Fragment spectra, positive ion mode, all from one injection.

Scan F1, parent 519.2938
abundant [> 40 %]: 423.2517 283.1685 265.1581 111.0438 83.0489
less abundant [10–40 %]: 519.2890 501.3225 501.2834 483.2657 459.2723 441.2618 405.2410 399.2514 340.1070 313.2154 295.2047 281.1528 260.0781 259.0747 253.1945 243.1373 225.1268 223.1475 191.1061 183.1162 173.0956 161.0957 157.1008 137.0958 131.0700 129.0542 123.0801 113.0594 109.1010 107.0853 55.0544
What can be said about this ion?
The ion is C29H43O8+. RT = 4.8 min.
Assigned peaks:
- m/z 55.0544 C4H7+
- m/z 83.0489 C5H7O+
- m/z 107.0853 C8H11+
- m/z 109.1010 C8H13+
- m/z 111.0438 C6H7O2+
- m/z 113.0594 C6H9O2+
- m/z 123.0801 C8H11O+
- m/z 129.0542 C6H9O3+
- m/z 131.0700 C6H11O3+
- m/z 137.0958 C9H13O+
- m/z 157.1008 C12H13+
- m/z 161.0957 C11H13O+
- m/z 173.0956 C12H13O+
- m/z 183.1162 C14H15+
- m/z 191.1061 C12H15O2+
- m/z 223.1475 C17H19+
- m/z 225.1268 C16H17O+
- m/z 243.1373 C16H19O2+
- m/z 253.1945 C19H25+
- m/z 259.0747 C18H11O2+
- m/z 265.1581 C19H21O+
- m/z 281.1528 C19H21O2+
- m/z 283.1685 C19H23O2+
- m/z 295.2047 C21H27O+
- m/z 313.2154 C21H29O2+
- m/z 399.2514 C25H35O4+ loss of C4H8O4
- m/z 405.2410 C27H33O3+ loss of C2H10O5
- m/z 423.2517 C27H35O4+ loss of C2H8O4
- m/z 441.2618 C27H37O5+ loss of C2H6O3
- m/z 459.2723 C27H39O6+ loss of C2H4O2
- m/z 501.2834 C29H41O7+ loss of H2O
- m/z 519.2890 C29H43O8+ (precursor)

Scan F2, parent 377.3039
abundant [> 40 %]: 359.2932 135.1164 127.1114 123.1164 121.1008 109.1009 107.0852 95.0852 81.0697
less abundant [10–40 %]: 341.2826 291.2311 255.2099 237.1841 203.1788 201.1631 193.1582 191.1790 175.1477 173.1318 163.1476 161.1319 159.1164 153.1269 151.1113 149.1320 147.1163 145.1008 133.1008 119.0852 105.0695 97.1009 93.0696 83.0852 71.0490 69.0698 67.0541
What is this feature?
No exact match. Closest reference: Panaxadiol, CC1(C)CCCC(C)(C2CCC3(C)C2C(O)CC2C4(C)CCC(O)C(C)(C)C4CCC23C)O1 ([M+H]+ 461.3989), shifted by -84.0939 (-C6H12). So [M+H]+ of C24H40O3. The formula is firmer than the structure. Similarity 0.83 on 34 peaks. RT = 4.8 min.
Assigned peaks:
- m/z 67.0541 C5H7+
- m/z 69.0698 C5H9+
- m/z 71.0490 C4H7O+
- m/z 81.0697 C6H9+
- m/z 83.0852 C6H11+
- m/z 93.0696 C7H9+
- m/z 95.0852 C7H11+
- m/z 97.1009 C7H13+
- m/z 105.0695 C8H9+
- m/z 107.0852 C8H11+
- m/z 109.1009 C8H13+
- m/z 119.0852 C9H11+
- m/z 123.1164 C9H15+
- m/z 127.1114 C8H15O+
- m/z 133.1008 C10H13+
- m/z 135.1164 C10H15+
- m/z 145.1008 C11H13+
- m/z 147.1163 C11H15+
- m/z 149.1320 C11H17+
- m/z 151.1113 C10H15O+
- m/z 159.1164 C12H15+
- m/z 161.1319 C12H17+
- m/z 163.1476 C12H19+
- m/z 173.1318 C13H17+
- m/z 175.1477 C13H19+
- m/z 191.1790 C14H23+ loss of C10H18O3
- m/z 201.1631 C15H21+ loss of C9H20O3
- m/z 203.1788 C15H23+ loss of C9H18O3
- m/z 341.2826 C24H37O+ loss of 2 H2O
- m/z 359.2932 C24H39O2+ loss of H2O

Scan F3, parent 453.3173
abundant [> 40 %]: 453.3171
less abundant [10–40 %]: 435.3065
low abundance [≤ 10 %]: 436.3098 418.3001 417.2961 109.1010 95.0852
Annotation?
Ion C24H46NaO6+, likely [M+Na]+ of C24H46O6; structure open. RT = 4.8 min.
Assigned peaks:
- m/z 435.3065 C24H44NaO5+ loss of H2O
- m/z 453.3171 C24H46NaO6+ (precursor)

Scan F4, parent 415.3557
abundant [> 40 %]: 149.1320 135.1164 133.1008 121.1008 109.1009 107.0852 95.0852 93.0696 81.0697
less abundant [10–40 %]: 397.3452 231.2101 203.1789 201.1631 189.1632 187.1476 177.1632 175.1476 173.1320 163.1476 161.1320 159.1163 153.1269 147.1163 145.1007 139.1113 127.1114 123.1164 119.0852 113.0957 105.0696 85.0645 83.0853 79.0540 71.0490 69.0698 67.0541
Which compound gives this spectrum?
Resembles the [M+H-H2O]+ spectrum of 24(S)-hydroxycholesterol (CC(C)C(O)CCC(C)C1CCC2C3CC=C4CC(O)CCC4(C)C3CCC12C, m/z 385.3465); the precursor differs by +CH2O. That gives C28H47O2+. RT = 4.8 min.
Assigned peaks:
- m/z 67.0541 C5H7+
- m/z 69.0698 C5H9+
- m/z 71.0490 C4H7O+
- m/z 81.0697 C6H9+
- m/z 83.0853 C6H11+
- m/z 85.0645 C5H9O+
- m/z 93.0696 C7H9+
- m/z 95.0852 C7H11+
- m/z 105.0696 C8H9+
- m/z 107.0852 C8H11+
- m/z 109.1009 C8H13+
- m/z 113.0957 C7H13O+
- m/z 119.0852 C9H11+
- m/z 123.1164 C9H15+
- m/z 127.1114 C8H15O+
- m/z 133.1008 C10H13+
- m/z 135.1164 C10H15+
- m/z 139.1113 C9H15O+
- m/z 145.1007 C11H13+
- m/z 147.1163 C11H15+
- m/z 149.1320 C11H17+
- m/z 153.1269 C10H17O+
- m/z 159.1163 C12H15+
- m/z 161.1320 C12H17+
- m/z 163.1476 C12H19+
- m/z 173.1320 C13H17+
- m/z 175.1476 C13H19+
- m/z 177.1632 C13H21+
- m/z 187.1476 C14H19+
- m/z 189.1632 C14H21+
- m/z 201.1631 C15H21+
- m/z 203.1789 C15H23+
- m/z 231.2101 C17H27+ loss of C11H20O2
- m/z 397.3452 C28H45O+ loss of H2O

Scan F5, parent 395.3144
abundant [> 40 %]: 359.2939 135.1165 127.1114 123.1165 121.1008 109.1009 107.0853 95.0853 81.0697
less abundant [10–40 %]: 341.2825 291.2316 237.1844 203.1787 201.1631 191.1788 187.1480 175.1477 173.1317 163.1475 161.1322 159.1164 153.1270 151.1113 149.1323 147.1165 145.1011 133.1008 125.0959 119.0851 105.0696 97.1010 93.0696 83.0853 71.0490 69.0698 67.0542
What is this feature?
The ion is C24H43O4+. RT = 4.8 min.
Assigned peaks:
- m/z 67.0542 C5H7+
- m/z 69.0698 C5H9+
- m/z 71.0490 C4H7O+
- m/z 81.0697 C6H9+
- m/z 83.0853 C6H11+
- m/z 93.0696 C7H9+
- m/z 95.0853 C7H11+
- m/z 97.1010 C7H13+
- m/z 105.0696 C8H9+
- m/z 107.0853 C8H11+
- m/z 109.1009 C8H13+
- m/z 119.0851 C9H11+
- m/z 123.1165 C9H15+
- m/z 125.0959 C8H13O+
- m/z 127.1114 C8H15O+
- m/z 133.1008 C10H13+
- m/z 135.1165 C10H15+
- m/z 145.1011 C11H13+
- m/z 147.1165 C11H15+
- m/z 149.1323 C11H17+
- m/z 151.1113 C10H15O+
- m/z 153.1270 C10H17O+
- m/z 159.1164 C12H15+
- m/z 161.1322 C12H17+
- m/z 163.1475 C12H19+
- m/z 173.1317 C13H17+
- m/z 175.1477 C13H19+
- m/z 187.1480 C14H19+
- m/z 191.1788 C14H23+
- m/z 201.1631 C15H21+ loss of C9H22O4
- m/z 203.1787 C15H23+ loss of C9H20O4
- m/z 237.1844 C15H25O2+ loss of C9H18O2
- m/z 291.2316 C19H31O2+ loss of C5H12O2
- m/z 341.2825 C24H37O+ loss of 3 H2O
- m/z 359.2939 C24H39O2+ loss of 2 H2O

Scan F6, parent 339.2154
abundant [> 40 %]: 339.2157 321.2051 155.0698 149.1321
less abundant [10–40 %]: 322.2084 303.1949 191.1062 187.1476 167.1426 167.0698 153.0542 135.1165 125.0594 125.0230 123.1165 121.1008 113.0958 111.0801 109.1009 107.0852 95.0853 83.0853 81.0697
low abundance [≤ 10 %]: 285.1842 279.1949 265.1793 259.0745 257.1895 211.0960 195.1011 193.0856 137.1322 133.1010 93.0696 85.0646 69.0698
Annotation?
The ion is C19H31O5+. RT = 4.8 min.
Assigned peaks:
- m/z 69.0698 C5H9+
- m/z 81.0697 C6H9+
- m/z 83.0853 C6H11+
- m/z 85.0646 C5H9O+
- m/z 93.0696 C7H9+
- m/z 95.0853 C7H11+
- m/z 107.0852 C8H11+
- m/z 109.1009 C8H13+
- m/z 111.0801 C7H11O+
- m/z 113.0958 C7H13O+
- m/z 123.1165 C9H15+
- m/z 125.0230 C6H5O3+
- m/z 125.0594 C7H9O2+
- m/z 133.1010 C10H13+
- m/z 135.1165 C10H15+
- m/z 137.1322 C10H17+
- m/z 149.1321 C11H17+ loss of C8H14O5
- m/z 153.0542 C8H9O3+ loss of C11H22O2
- m/z 155.0698 C8H11O3+ loss of C11H20O2
- m/z 167.0698 C9H11O3+ loss of C10H20O2
- m/z 167.1426 C11H19O+ loss of C8H12O4
- m/z 187.1476 C14H19+ loss of C5H12O5
- m/z 191.1062 C12H15O2+ loss of C7H16O3
- m/z 193.0856 C11H13O3+ loss of C8H18O2
- m/z 195.1011 C11H15O3+ loss of C8H16O2
- m/z 211.0960 C11H15O4+ loss of C8H16O
- m/z 257.1895 C18H25O+ loss of CH6O4
- m/z 265.1793 C16H25O3+ loss of C3H6O2
- m/z 279.1949 C17H27O3+ loss of C2H4O2
- m/z 285.1842 C19H25O2+ loss of 3 H2O
- m/z 303.1949 C19H27O3+ loss of 2 H2O
- m/z 321.2051 C19H29O4+ loss of H2O
- m/z 339.2157 C19H31O5+ (precursor)

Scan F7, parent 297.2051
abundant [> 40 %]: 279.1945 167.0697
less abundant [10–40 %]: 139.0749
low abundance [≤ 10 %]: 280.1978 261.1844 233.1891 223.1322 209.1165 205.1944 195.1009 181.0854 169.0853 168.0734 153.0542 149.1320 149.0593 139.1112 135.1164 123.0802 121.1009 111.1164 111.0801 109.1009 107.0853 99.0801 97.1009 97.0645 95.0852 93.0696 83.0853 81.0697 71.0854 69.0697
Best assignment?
The ion is C17H29O4+. RT = 4.8 min.
Assigned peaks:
- m/z 69.0697 C5H9+
- m/z 111.0801 C7H11O+ loss of C10H18O3
- m/z 139.0749 C8H11O2+ loss of C9H18O2
- m/z 167.0697 C9H11O3+ loss of C8H18O
- m/z 169.0853 C9H13O3+ loss of C8H16O
- m/z 181.0854 C10H13O3+ loss of C7H16O
- m/z 209.1165 C12H17O3+ loss of C5H12O
- m/z 233.1891 C16H25O+ loss of CH2O2 + H2O
- m/z 279.1945 C17H27O3+ loss of H2O

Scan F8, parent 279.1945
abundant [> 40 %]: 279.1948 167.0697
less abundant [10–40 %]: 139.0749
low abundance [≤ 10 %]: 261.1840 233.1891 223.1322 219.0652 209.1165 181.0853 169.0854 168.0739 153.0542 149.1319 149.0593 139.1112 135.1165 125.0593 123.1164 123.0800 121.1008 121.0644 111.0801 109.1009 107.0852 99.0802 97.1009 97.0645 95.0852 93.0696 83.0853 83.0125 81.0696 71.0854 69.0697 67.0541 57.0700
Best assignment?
The ion is C17H27O3+. May be an in-source fragment of F7. RT = 4.8 min.
Assigned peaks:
- m/z 69.0697 C5H9+
- m/z 95.0852 C7H11+ loss of C10H16O3
- m/z 111.0801 C7H11O+ loss of C10H16O2
- m/z 139.0749 C8H11O2+ loss of C9H16O
- m/z 149.0593 C9H9O2+ loss of C8H18O
- m/z 167.0697 C9H11O3+ loss of C8H16
- m/z 169.0854 C9H13O3+ loss of C8H14
- m/z 181.0853 C10H13O3+ loss of C7H14
- m/z 209.1165 C12H17O3+ loss of C5H10
- m/z 279.1948 C17H27O3+ (precursor)

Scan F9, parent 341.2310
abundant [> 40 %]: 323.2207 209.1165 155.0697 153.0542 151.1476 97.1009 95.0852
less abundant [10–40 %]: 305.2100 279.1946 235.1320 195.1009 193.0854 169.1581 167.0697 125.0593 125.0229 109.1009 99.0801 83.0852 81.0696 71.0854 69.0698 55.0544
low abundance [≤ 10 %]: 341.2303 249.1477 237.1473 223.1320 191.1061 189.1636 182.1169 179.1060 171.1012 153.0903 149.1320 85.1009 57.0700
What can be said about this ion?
Ion C19H33O5+, likely [M+H]+ of C19H32O5; structure open. RT = 4.8 min.
Assigned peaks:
- m/z 55.0544 C4H7+
- m/z 57.0700 C4H9+
- m/z 69.0698 C5H9+
- m/z 71.0854 C5H11+
- m/z 81.0696 C6H9+
- m/z 83.0852 C6H11+
- m/z 85.1009 C6H13+
- m/z 95.0852 C7H11+
- m/z 97.1009 C7H13+
- m/z 99.0801 C6H11O+
- m/z 109.1009 C8H13+
- m/z 125.0229 C6H5O3+
- m/z 125.0593 C7H9O2+
- m/z 149.1320 C11H17+ loss of C8H16O5
- m/z 151.1476 C11H19+ loss of C8H14O5
- m/z 153.0542 C8H9O3+ loss of C11H24O2
- m/z 153.0903 C9H13O2+ loss of C10H20O3
- m/z 155.0697 C8H11O3+ loss of C11H22O2
- m/z 167.0697 C9H11O3+ loss of C10H22O2
- m/z 169.1581 C11H21O+ loss of C8H12O4
- m/z 171.1012 C9H15O3+ loss of C10H18O2
- m/z 179.1060 C11H15O2+ loss of C8H18O3
- m/z 189.1636 C14H21+ loss of C5H12O5
- m/z 195.1009 C11H15O3+ loss of C8H18O2
- m/z 209.1165 C12H17O3+ loss of C7H16O2
- m/z 223.1320 C13H19O3+ loss of C6H14O2
- m/z 237.1473 C14H21O3+ loss of C5H12O2
- m/z 279.1946 C17H27O3+ loss of C2H6O2
- m/z 305.2100 C19H29O3+ loss of 2 H2O
- m/z 323.2207 C19H31O4+ loss of H2O
- m/z 341.2303 C19H33O5+ (precursor)

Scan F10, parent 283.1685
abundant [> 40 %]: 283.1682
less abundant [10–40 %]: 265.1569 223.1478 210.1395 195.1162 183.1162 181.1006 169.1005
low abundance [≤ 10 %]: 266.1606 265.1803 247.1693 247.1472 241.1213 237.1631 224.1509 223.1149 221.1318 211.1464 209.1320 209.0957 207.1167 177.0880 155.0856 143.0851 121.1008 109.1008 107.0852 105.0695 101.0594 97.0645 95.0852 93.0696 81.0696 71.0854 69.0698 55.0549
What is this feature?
The ion is C19H23O2+. RT = 4.8 min.
Assigned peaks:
- m/z 55.0549 C4H7+
- m/z 69.0698 C5H9+
- m/z 71.0854 C5H11+
- m/z 81.0696 C6H9+
- m/z 93.0696 C7H9+ loss of C12H14O2
- m/z 95.0852 C7H11+ loss of C12H12O2
- m/z 97.0645 C6H9O+ loss of C13H14O
- m/z 101.0594 C5H9O2+ loss of C14H14
- m/z 105.0695 C8H9+ loss of C11H14O2
- m/z 107.0852 C8H11+ loss of C11H12O2
- m/z 109.1008 C8H13+ loss of C11H10O2
- m/z 143.0851 C11H11+ loss of C8H12O2
- m/z 155.0856 C12H11+ loss of C7H12O2
- m/z 169.1005 C13H13+ loss of C6H10O2
- m/z 181.1006 C14H13+ loss of C5H10O2
- m/z 183.1162 C14H15+ loss of C5H8O2
- m/z 195.1162 C15H15+ loss of C4H8O2
- m/z 207.1167 C16H15+ loss of C3H8O2
- m/z 209.0957 C15H13O+ loss of C4H10O
- m/z 209.1320 C16H17+ loss of C3H6O2
- m/z 210.1395 C16H18+•
- m/z 221.1318 C17H17+ loss of C2H6O2
- m/z 223.1478 C17H19+ loss of C2H4O2
- m/z 237.1631 C18H21+ loss of CH2O2
- m/z 241.1213 C16H17O2+ loss of C3H6
- m/z 247.1472 C19H19+ loss of 2 H2O
- m/z 283.1682 C19H23O2+ (precursor)

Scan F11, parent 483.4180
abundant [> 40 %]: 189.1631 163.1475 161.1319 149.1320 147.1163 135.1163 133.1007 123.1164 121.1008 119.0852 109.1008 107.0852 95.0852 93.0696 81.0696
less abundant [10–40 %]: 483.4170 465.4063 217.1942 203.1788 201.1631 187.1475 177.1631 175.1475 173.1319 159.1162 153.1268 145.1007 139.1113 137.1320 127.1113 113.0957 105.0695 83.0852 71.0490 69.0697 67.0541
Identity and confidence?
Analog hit: Protopanaxadiol | CC(C)=CCCC(C)(O)C1CCC2(C)C1C(O)CC1C3(C)CCC(O)C(C)(C)C3CCC12C | [M+H-2H2O]+ | delta +58.0419 | +C3H6O. That gives C33H55O2+. The formula is firmer than the structure. RT = 4.9 min.
Assigned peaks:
- m/z 67.0541 C5H7+
- m/z 69.0697 C5H9+
- m/z 81.0696 C6H9+
- m/z 83.0852 C6H11+
- m/z 93.0696 C7H9+
- m/z 95.0852 C7H11+
- m/z 105.0695 C8H9+
- m/z 107.0852 C8H11+
- m/z 109.1008 C8H13+
- m/z 113.0957 C7H13O+
- m/z 119.0852 C9H11+
- m/z 123.1164 C9H15+
- m/z 127.1113 C8H15O+
- m/z 133.1007 C10H13+
- m/z 135.1163 C10H15+
- m/z 137.1320 C10H17+
- m/z 139.1113 C9H15O+
- m/z 145.1007 C11H13+
- m/z 147.1163 C11H15+
- m/z 149.1320 C11H17+
- m/z 153.1268 C10H17O+
- m/z 159.1162 C12H15+
- m/z 161.1319 C12H17+
- m/z 163.1475 C12H19+
- m/z 173.1319 C13H17+
- m/z 175.1475 C13H19+
- m/z 177.1631 C13H21+
- m/z 187.1475 C14H19+
- m/z 189.1631 C14H21+
- m/z 201.1631 C15H21+
- m/z 203.1788 C15H23+
- m/z 217.1942 C16H25+
- m/z 465.4063 C33H53O+ loss of H2O
- m/z 483.4170 C33H55O2+ (precursor)

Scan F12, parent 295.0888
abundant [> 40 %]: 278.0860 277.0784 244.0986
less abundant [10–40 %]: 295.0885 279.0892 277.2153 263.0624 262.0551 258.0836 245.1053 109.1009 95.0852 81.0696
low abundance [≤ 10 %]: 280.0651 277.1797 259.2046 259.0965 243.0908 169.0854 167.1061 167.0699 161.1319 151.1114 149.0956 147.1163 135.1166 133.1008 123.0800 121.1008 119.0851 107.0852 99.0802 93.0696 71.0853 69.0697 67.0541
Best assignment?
Ion C17H15N2OS+, likely [M+H]+ of C17H14N2OS; structure open. RT = 4.9 min.
Assigned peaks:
- m/z 67.0541 C5H7+
- m/z 69.0697 C5H9+
- m/z 81.0696 C6H9+
- m/z 93.0696 C7H9+
- m/z 119.0851 C9H11+ loss of C8H4N2OS
- m/z 243.0908 C17H11N2+ loss of H4OS
- m/z 244.0986 C17H12N2+•
- m/z 262.0551 C16H10N2S+•
- m/z 263.0624 C16H11N2S+ loss of CH4O
- m/z 277.0784 C17H13N2S+ loss of H2O
- m/z 278.0860 C17H14N2S+•
- m/z 295.0885 C17H15N2OS+ (precursor)

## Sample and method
Organism or sample type: Alternaria
Acquired on: Q Exactive
Sample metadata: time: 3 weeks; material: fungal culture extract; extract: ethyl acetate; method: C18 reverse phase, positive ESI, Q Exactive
Project: Chemical and Genetic Fungal Diversity
Keywords: LCMS, ALTERNARIA
MassIVE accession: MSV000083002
